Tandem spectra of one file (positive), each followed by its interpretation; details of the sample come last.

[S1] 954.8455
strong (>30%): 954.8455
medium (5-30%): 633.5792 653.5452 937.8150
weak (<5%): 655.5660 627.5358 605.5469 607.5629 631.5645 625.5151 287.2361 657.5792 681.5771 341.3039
Composition C61H112NO6+; not identified further. Likely class: Glycerolipids. RT = 10.7 min.
Peaks: 287.2361 C20H31O+ | 341.3039 C21H41O3+ | 605.5469 C39H73O4+ | 607.5629 C39H75O4+ | 627.5358 C41H71O4+ | 631.5645 C41H75O4+ | 633.5792 C41H77O4+ | 655.5660 C43H75O4+ | 657.5792 C43H77O4+ | 954.8455 C61H112NO6+ precursor

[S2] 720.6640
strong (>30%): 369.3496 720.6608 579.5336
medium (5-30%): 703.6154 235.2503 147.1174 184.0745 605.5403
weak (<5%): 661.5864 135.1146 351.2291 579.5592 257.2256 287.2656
cholesteryl ester; CE 22:3; C49H82O2; [M+NH4]+. Double-bond position and branching are not determined. RT = 11.0 min.
Peaks: 147.1174 C11H15+ | 369.3496 C27H45+ | 720.6608 C49H86NO2+ precursor

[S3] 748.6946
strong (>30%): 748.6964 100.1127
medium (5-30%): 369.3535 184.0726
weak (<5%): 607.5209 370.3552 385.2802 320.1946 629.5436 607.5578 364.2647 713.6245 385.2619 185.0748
Precursor ion composition C51H90NO2+; no structure assigned. RT = 11.3 min.
Peaks: 100.1127 C6H14N+ | 364.2647 C25H34NO+ | 369.3535 C27H45+ | 748.6964 C51H90NO2+ precursor

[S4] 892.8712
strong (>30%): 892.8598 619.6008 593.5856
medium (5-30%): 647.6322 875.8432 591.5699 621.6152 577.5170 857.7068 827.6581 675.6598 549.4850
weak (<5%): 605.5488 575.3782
Ion formula probably C57H114NO5+. RT = 11.4 min.
Peaks: 591.5699 C39H75O3+ | 593.5856 C39H77O3+ | 619.6008 C41H79O3+ | 621.6152 C41H81O3+ | 647.6322 C43H83O3+ | 875.8432 C57H111O5+ (loss of NH3) | 892.8598 C57H114NO5+ precursor

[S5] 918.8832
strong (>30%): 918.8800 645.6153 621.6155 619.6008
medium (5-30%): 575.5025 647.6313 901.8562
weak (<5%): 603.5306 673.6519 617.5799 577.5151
Ion formula probably C59H116NO5+. RT = 11.4 min.
Peaks: 619.6008 C41H79O3+ | 621.6155 C41H81O3+ | 645.6153 C43H81O3+ | 647.6313 C43H83O3+ | 673.6519 C45H85O3+ | 901.8562 C59H113O5+ (loss of NH3) | 918.8800 C59H116NO5+ precursor

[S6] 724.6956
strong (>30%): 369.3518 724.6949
[M+NH4]+ of CE 22:1, C49H86O2 (rule-based lipid annotation). RT = 11.6 min.
Peaks: 369.3518 C27H45+ | 724.6949 C49H90NO2+ precursor

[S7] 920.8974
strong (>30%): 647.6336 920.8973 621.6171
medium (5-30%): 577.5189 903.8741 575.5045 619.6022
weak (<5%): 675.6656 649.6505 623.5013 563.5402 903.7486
Ion formula probably C59H118NO5+. RT = 11.7 min.
Peaks: 619.6022 C41H79O3+ | 621.6171 C41H81O3+ | 647.6336 C43H83O3+ | 675.6656 C45H87O3+ | 903.8741 C59H115O5+ (loss of NH3) | 920.8973 C59H118NO5+ precursor

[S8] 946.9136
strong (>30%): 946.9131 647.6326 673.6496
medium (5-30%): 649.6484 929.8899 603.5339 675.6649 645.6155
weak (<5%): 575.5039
Ion formula probably C61H120NO5+. RT = 11.7 min.
Peaks: 645.6155 C43H81O3+ | 647.6326 C43H83O3+ | 649.6484 C43H85O3+ | 673.6496 C45H85O3+ | 675.6649 C45H87O3+ | 929.8899 C61H117O5+ (loss of NH3) | 946.9131 C61H120NO5+ precursor

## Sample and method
Organism or sample type: Homo sapiens
Material: plasma
Clinical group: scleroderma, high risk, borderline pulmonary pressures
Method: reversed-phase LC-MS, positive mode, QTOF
Treatment: rest
Project: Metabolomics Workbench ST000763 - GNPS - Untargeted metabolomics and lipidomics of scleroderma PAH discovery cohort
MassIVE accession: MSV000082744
